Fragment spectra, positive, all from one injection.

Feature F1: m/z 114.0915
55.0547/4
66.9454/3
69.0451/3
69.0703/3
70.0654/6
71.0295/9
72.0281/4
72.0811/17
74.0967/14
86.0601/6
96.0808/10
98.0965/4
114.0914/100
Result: Composition C6H12NO+; not identified further. Estimated probability 1.00. Retention 355 s.
Peak formulas, by exact mass: 55.0547 C4H7+ loss of C2H5NO; 69.0703 C5H9+ loss of CH3NO; 70.0654 C4H8N+ loss of C2H4O; 72.0811 C4H10N+ loss of C2H2O; 86.0601 C4H8NO+ loss of C2H4; 96.0808 C6H10N+ loss of H2O; 114.0914 precursor

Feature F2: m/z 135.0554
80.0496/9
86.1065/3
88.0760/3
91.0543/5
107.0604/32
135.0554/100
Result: Composition C7H7N2O+; not identified further. Estimated probability 1.00. Retention 354 s.
Peak formulas, by exact mass: 80.0496 C5H6N+ loss of C2HNO; 107.0604 C6H7N2+ loss of CO; 135.0554 precursor

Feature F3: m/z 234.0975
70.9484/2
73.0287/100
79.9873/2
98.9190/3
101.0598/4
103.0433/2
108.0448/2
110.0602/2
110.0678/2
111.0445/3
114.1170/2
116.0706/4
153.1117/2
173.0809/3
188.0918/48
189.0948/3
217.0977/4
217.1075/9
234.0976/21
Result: Composition C9H16NO6+; not identified further. Class: Carboxylic acids and derivatives. Estimated probability 0.99. Retention 347 s.
Ranked candidates for C9H15NO6 [M+H]+: 42% 2-[bis(2-formyloxyethyl)amino]ethyl formate, O=COCCN(CCOC=O)CCOC=O; 5% 3-[bis(2-formyloxyethyl)amino]propanoic acid, O=COCCN(CCOC=O)CCC(=O)O; 4% 3-[bis(2-carboxyethyl)amino]propanoic acid, O=C(O)CCN(CCC(=O)O)CCC(=O)O; 49% not listed
Peak formulas, by exact mass: 73.0287 C3H5O2+; 101.0598 C5H9O2+; 188.0918 C8H14NO4+ loss of CH2O2; 234.0976 precursor

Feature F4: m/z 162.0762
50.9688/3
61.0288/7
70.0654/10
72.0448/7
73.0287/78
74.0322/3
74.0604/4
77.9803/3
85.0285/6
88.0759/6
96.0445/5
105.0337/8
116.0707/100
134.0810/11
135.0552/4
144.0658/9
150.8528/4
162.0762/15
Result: Composition C6H12NO4+; not identified further. Estimated probability 1.00. Retention 347 s.
Peak formulas, by exact mass: 61.0288 C2H5O2+; 70.0654 C4H8N+ loss of C2H4O4; 72.0448 C3H6NO+ loss of C3H6O3; 73.0287 C3H5O2+ loss of C3H7NO2; 85.0285 C4H5O2+ loss of C2H7NO2; 88.0759 C4H10NO+ loss of C2H2O3; 96.0445 C5H6NO+ loss of CH6O3; 116.0707 C5H10NO2+ loss of CH2O2; 134.0810 C5H12NO3+ loss of CO; 144.0658 C6H10NO3+ loss of H2O; 162.0762 precursor

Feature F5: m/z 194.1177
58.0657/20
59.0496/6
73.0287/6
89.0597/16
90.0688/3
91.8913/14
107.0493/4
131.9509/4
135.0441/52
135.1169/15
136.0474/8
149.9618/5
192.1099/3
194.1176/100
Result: Composition C11H16NO2+; not identified further. Estimated probability 0.99. Retention 351 s.
Ranked candidates: 22% (3-carboxyphenyl)methyl-trimethylazanium, C[N+](C)(C)Cc1cccc(C(=O)O)c1 as [M]+; 17% (4-carboxyphenyl)methyl-trimethylazanium, C[N+](C)(C)Cc1ccc(C(=O)O)cc1 as [M]+; 11% 1,3-Benzodioxolylbutanamine, CCC(N)Cc1ccc2c(c1)OCO2 as [M+H]+; 3% C[N+](C)(C)CC(=O)c1ccc(O)cc1 as [M]+ (in silico); 47% not listed
Peak formulas, by exact mass: 58.0657 C3H8N+; 59.0496 C3H7O+; 73.0287 C3H5O2+; 107.0493 C7H7O+ loss of C4H9NO; 135.0441 C8H7O2+ loss of C3H9N; 135.1169 C10H15+ loss of CHNO2; 194.1176 precursor

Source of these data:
MS platform: Q Exactive
Study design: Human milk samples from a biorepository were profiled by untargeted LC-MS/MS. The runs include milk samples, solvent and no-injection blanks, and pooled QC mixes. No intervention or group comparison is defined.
Method: no injection blank
Run type: blank
MassIVE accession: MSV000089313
